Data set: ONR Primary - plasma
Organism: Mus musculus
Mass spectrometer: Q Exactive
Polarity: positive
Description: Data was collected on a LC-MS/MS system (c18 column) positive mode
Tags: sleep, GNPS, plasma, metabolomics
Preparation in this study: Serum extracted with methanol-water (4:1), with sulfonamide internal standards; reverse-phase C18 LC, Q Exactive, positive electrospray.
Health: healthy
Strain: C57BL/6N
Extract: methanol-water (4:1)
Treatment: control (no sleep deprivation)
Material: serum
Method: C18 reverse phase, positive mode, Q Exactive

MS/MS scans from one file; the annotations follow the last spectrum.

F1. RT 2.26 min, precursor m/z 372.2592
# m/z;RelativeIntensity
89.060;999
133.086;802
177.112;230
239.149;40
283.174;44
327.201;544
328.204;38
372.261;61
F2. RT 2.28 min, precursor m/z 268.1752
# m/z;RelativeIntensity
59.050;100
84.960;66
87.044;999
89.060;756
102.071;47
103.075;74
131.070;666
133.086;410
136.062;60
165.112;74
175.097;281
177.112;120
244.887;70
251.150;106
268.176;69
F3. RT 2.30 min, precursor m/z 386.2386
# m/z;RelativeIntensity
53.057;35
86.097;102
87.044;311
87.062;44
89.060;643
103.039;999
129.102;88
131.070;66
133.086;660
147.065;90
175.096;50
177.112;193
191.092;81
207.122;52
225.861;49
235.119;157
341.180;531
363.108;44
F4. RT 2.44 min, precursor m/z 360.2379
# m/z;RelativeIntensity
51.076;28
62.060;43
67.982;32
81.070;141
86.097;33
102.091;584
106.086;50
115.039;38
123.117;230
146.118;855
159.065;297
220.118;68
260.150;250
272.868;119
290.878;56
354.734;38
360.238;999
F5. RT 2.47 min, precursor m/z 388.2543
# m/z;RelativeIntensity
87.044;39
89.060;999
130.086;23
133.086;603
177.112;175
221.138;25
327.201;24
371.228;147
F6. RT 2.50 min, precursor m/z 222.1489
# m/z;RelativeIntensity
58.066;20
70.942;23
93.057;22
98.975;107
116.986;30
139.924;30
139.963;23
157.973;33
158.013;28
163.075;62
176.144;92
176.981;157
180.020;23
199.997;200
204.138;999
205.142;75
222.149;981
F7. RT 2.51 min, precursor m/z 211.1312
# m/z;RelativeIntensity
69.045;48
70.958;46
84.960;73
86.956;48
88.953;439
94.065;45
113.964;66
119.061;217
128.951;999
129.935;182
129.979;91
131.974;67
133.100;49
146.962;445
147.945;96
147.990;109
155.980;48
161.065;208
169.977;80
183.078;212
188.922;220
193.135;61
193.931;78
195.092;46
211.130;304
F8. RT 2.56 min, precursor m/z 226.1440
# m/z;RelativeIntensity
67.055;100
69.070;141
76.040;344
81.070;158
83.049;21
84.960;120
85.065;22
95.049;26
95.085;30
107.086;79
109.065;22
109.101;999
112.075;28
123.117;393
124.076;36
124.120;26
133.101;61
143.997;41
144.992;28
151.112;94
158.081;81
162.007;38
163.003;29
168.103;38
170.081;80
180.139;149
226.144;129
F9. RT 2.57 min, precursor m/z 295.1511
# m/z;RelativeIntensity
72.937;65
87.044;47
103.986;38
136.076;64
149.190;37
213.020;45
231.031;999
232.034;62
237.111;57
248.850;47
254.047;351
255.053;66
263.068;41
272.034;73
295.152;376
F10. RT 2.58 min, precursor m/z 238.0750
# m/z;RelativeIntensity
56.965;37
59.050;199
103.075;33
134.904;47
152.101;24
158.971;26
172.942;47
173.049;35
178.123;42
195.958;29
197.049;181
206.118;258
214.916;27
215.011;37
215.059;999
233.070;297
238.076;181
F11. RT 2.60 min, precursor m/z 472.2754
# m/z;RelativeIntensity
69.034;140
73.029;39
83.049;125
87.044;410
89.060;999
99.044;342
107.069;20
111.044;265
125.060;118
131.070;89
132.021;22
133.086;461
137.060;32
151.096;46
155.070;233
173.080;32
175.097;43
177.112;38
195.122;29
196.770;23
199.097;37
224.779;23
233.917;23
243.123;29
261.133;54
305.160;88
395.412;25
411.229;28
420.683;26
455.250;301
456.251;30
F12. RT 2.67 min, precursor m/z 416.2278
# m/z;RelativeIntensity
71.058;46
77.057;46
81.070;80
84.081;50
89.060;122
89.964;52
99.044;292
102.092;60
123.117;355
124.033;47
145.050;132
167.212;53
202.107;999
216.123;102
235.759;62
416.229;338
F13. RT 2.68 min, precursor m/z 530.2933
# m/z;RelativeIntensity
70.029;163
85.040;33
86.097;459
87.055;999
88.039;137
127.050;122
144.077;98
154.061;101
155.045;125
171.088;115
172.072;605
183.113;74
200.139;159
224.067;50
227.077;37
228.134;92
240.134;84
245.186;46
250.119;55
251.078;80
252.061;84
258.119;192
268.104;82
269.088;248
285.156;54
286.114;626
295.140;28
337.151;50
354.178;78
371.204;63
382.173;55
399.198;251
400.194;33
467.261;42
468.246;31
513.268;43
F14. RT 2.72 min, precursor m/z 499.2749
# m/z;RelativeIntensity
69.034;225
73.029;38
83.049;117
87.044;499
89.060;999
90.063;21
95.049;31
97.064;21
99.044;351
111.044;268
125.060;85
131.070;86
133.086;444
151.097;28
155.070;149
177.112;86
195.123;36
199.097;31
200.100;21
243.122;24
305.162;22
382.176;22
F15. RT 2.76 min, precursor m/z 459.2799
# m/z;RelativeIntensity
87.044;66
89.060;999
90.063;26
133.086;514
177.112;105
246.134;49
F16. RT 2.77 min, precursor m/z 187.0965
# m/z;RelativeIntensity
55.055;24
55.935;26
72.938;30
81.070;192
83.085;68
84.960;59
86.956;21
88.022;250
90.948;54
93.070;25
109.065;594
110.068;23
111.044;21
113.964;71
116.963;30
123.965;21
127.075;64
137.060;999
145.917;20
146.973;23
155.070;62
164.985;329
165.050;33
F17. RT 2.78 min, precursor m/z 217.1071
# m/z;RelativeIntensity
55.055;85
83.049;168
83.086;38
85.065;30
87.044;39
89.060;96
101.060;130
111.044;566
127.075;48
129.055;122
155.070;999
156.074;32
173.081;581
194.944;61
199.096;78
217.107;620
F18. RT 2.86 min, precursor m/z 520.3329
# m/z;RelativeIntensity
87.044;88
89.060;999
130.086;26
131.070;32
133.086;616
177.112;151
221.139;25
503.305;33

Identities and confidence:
F1 (372.2592): Ion C16H38NO8+, likely [M+NH4]+ of C16H34O8; structure open. Class: Organooxygen compounds.
Chance of each structure for C16H34O8 [M+NH4]+: CCOCCOCCOCCOCCOCCOCCOCCO 0.20 | none of these 0.80
Annotated peaks: 372.261 C16H38NO8+ (precursor) | 327.201 C14H31O8+ (C2H7N lost) | 239.149 C10H23O6+ (C6H15NO2 lost) | 177.112 C8H17O4+ (C8H21NO4 lost) | 133.086 C6H13O3+ | 89.060 C4H9O2+
F2 (268.1752): Composition C11H26NO6+; not identified further.
Annotated peaks: 268.176 C11H26NO6+ (precursor) | 251.150 C11H23O6+ (NH3 lost) | 177.112 C8H17O4+ (C3H9NO2 lost) | 175.097 C8H15O4+ (C3H11NO2 lost) | 165.112 C7H17O4+ (C4H9NO2 lost) | 133.086 C6H13O3+ (C5H13NO3 lost) | 131.070 C6H11O3+ (C5H15NO3 lost) | 103.075 C5H11O2+ (C6H15NO4 lost) | 89.060 C4H9O2+ (C7H17NO4 lost) | 87.044 C4H7O2+ (C7H19NO4 lost) | 59.050 C3H7O+
F3 (386.2386): Ion C16H36NO9+, likely [M+NH4]+ of C16H32O9; structure open. Confidence 0.95.
Chance of each structure for C16H32O9 [M+NH4]+: CCOC(=O)COCCOCCOCCOCCOCCOCCO 0.14 | none of these 0.86
Annotated peaks: 341.180 C14H29O9+ (C2H7N lost) | 207.122 C9H19O5+ (C7H17NO4 lost) | 191.092 C8H15O5+ (C8H21NO4 lost) | 177.112 C8H17O4+ | 175.096 C8H15O4+ | 147.065 C6H11O4+ | 133.086 C6H13O3+ | 131.070 C6H11O3+ | 103.039 C4H7O3+ | 89.060 C4H9O2+ | 87.044 C4H7O2+
F4 (360.2379): Ion C18H34NO6+, likely [M+H]+ of C18H33NO6; structure open.
Chance of each structure for C18H33NO6 [M+H]+: COC(=O)CCC(=O)OC1CC(C)(C)N(OCC(C)(C)O)C(C)(C)C1 0.04 | CC(C)(O)CON1C(C)(C)CC(OC(=O)CCCC(=O)O)CC1(C)C 0.03 | CC1(C)CC(O)CC(C)(C)N1CCOCCOC(=O)CCCC(=O)O (in silico) 0.03 | none of these 0.90
Annotated peaks: 360.238 C18H34NO6+ (precursor) | 260.150 C12H22NO5+ (C6H12O lost) | 220.118 C9H18NO5+ (C9H16O lost) | 159.065 C7H11O4+ | 146.118 C7H16NO2+ | 123.117 C9H15+ | 115.039 C5H7O3+ | 106.086 C4H12NO2+ | 102.091 C5H12NO+ | 81.070 C6H9+ | 62.060 C2H8NO+
F5 (388.2543): Octaethylene glycol, OCCOCCOCCOCCOCCOCCOCCOCCO; C16H34O9, [M+NH4]+. No standard was run. Class: Organooxygen compounds.
Chance of each structure for C16H34O9 [M+NH4]+: Octaethylene glycol, OCCOCCOCCOCCOCCOCCOCCOCCO 0.90 | none of these 0.10
Annotated peaks: 371.228 C16H35O9+ (NH3 lost) | 177.112 C8H17O4+ (piece *CCOCCOCCOCCO) | 133.086 C6H13O3+ (piece *CCOCCOCCO) | 89.060 C4H9O2+ (piece *CCOCCO)
F6 (222.1489): Composition C13H20NO2+; not identified further.
Annotated peaks: 222.149 C13H20NO2+ (precursor) | 204.138 C13H18NO+ (H2O lost) | 176.144 C12H18N+ (CH2O2 lost) | 163.075 C10H11O2+ (C3H9N lost)
F7 (211.1312): Unassigned.
F8 (226.1440): Composition C12H20NO3+; not identified further. Class: Carboxylic acids and derivatives. Confidence 1.00.
Annotated peaks: 226.144 C12H20NO3+ (precursor) | 180.139 C11H18NO+ (CH2O2 lost) | 170.081 C8H12NO3+ (C4H8 lost) | 158.081 C7H12NO3+ (C5H8 lost) | 151.112 C10H15O+ (C2H5NO2 lost) | 133.101 C10H13+ (C2H7NO3 lost) | 123.117 C9H15+ (C3H5NO3 lost) | 109.101 C8H13+ (C4H7NO3 lost) | 107.086 C8H11+ (C4H9NO3 lost) | 81.070 C6H9+ (C6H11NO3 lost) | 76.040 C2H6NO2+ (C10H14O lost) | 69.070 C5H9+ (C7H11NO3 lost) | 67.055 C5H7+ (C7H13NO3 lost)
F9 (295.1511): No annotation.
F10 (238.0750): Unassigned.
F11 (472.2754): Ion C20H42NO11+, likely [M+NH4]+ of C20H38O11; structure open. Confidence 0.96.
Chance of each structure for C20H38O11 [M+NH4]+: OCCOCCOCCOCCOC1COC2C(OCCOCCOCCO)COC12 (in silico) 0.12 | OCCOCCOCCOCCOC=COC=COCCOCCOCCOCCO (in silico) 0.03 | none of these 0.85
Annotated peaks: 455.250 C20H39O11+ (NH3 lost) | 175.097 C8H15O4+ | 155.070 C8H11O3+ | 151.096 C6H15O4+ | 133.086 C6H13O3+ | 131.070 C6H11O3+ | 125.060 C7H9O2+ | 111.044 C6H7O2+ | 99.044 C5H7O2+ | 89.060 C4H9O2+ | 87.044 C4H7O2+ | 83.049 C5H7O+ | 69.034 C4H5O+
F12 (416.2278): Ion C20H34NO8+, likely [M+H]+ of C20H33NO8; structure open.
Chance of each structure for C20H33NO8 [M+H]+: COC(=O)CCC(=O)OC1CC(C)(C)N(CCOC(=O)CCC(=O)O)C(C)(C)C1 (in silico) 0.21 | none of these 0.79
Annotated peaks: 416.229 C20H34NO8+ (precursor) | 216.123 C10H18NO4+ | 202.107 C9H16NO4+ | 145.050 C6H9O4+ | 123.117 C9H15+ | 102.092 C5H12NO+ | 99.044 C5H7O2+ | 89.060 C4H9O2+ | 84.081 C5H10N+ | 81.070 C6H9+
F13 (530.2933): Ion C22H40N7O8+, likely [M+H]+ of C22H39N7O8; structure open. Class: Polypeptides.
Annotated peaks: 513.268 C22H37N6O8+ (NH3 lost) | 467.261 C21H35N6O6+ (CH5NO2 lost) | 399.198 C16H27N6O6+ (C6H13NO2 lost) | 382.173 C16H24N5O6+ (C6H16N2O2 lost) | 371.204 C15H27N6O5+ (C7H13NO3 lost) | 354.178 C15H24N5O5+ (C7H16N2O3 lost) | 337.151 C15H21N4O5+ (C7H19N3O3 lost) | 286.114 C10H16N5O5+ | 285.156 C12H21N4O4+ | 269.088 C10H13N4O5+ | 252.061 C10H10N3O5+ | 251.078 C10H11N4O4+ | 250.119 C12H16N3O3+ | 245.186 C12H25N2O3+ | 240.134 C11H18N3O3+ | 228.134 C10H18N3O3+ | 200.139 C9H18N3O2+ | 183.113 C9H15N2O2+ | 172.072 C6H10N3O3+ | 171.088 C6H11N4O2+ | 155.045 C6H7N2O3+ | 154.061 C6H8N3O2+ | 144.077 C5H10N3O2+ | 127.050 C5H7N2O2+ | 88.039 C3H6NO2+ | 87.055 C3H7N2O+ | 86.097 C5H12N+ | 70.029 C3H4NO+
F14 (499.2749): Composition C22H43O12+; not identified further. Confidence 0.99.
Annotated peaks: 177.112 C8H17O4+ | 155.070 C8H11O3+ | 133.086 C6H13O3+ | 131.070 C6H11O3+ | 125.060 C7H9O2+ | 111.044 C6H7O2+ | 99.044 C5H7O2+ | 89.060 C4H9O2+ | 87.044 C4H7O2+ | 83.049 C5H7O+ | 69.034 C4H5O+
F15 (459.2799): decaethylene glycol, OCCOCCOCCOCCOCCOCCOCCOCCOCCOCCO; C20H42O11, [M+H]+. No standard was run. Class: Organooxygen compounds. Confidence 0.91.
Chance of each structure for C20H42O11 [M+H]+: decaethylene glycol, OCCOCCOCCOCCOCCOCCOCCOCCOCCOCCO 0.91 | none of these 0.09
Annotated peaks: 177.112 C8H17O4+ (piece *CCOCCOCCOCCO) | 133.086 C6H13O3+ (piece *CCOCCOCCO) | 89.060 C4H9O2+ (piece *CCOCCO) | 87.044 C4H7O2+
F16 (187.0965): Ion C9H15O4+, likely [M+H]+ of C9H14O4; structure open.
Annotated peaks: 155.070 C8H11O3+ (CH4O lost) | 137.060 C8H9O2+ (CH6O2 lost) | 127.075 C7H11O2+ (C2H4O2 lost) | 109.065 C7H9O+ (C2H6O3 lost) | 83.085 C6H11+ (C3H4O4 lost) | 81.070 C6H9+ (C3H6O4 lost)
F17 (217.1071): Composition C10H17O5+; not identified further.
Annotated peaks: 217.107 C10H17O5+ (precursor) | 199.096 C10H15O4+ (H2O lost) | 173.081 C8H13O4+ (C2H4O lost) | 155.070 C8H11O3+ (C2H6O2 lost) | 129.055 C6H9O3+ (C4H8O2 lost) | 127.075 C7H11O2+ (C3H6O3 lost) | 111.044 C6H7O2+ (C4H10O3 lost) | 101.060 C5H9O2+ (C5H8O3 lost) | 89.060 C4H9O2+ (C6H8O3 lost) | 83.049 C5H7O+ (C5H10O4 lost) | 55.055 C4H7+ (C6H10O5 lost)
F18 (520.3329): Neutral formula C22H46O12 ([M+NH4]+); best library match undecaethylene glycol, SMILES C(COCCOCCOCCOCCOCCOCCOCCOCCO)OCCOCCO. Compound class: Organic oxygen compounds / Organooxygen compounds.
Annotated peaks: 503.305 C22H47O12+ (NH3 lost) | 221.139 C10H21O5+ (piece *CCOCCOCCOCCOCCO) | 177.112 C8H17O4+ (piece *CCOCCOCCOCCO) | 133.086 C6H13O3+ (piece *CCOCCOCCO) | 131.070 C6H11O3+ | 89.060 C4H9O2+ (piece *CCOCCO) | 87.044 C4H7O2+
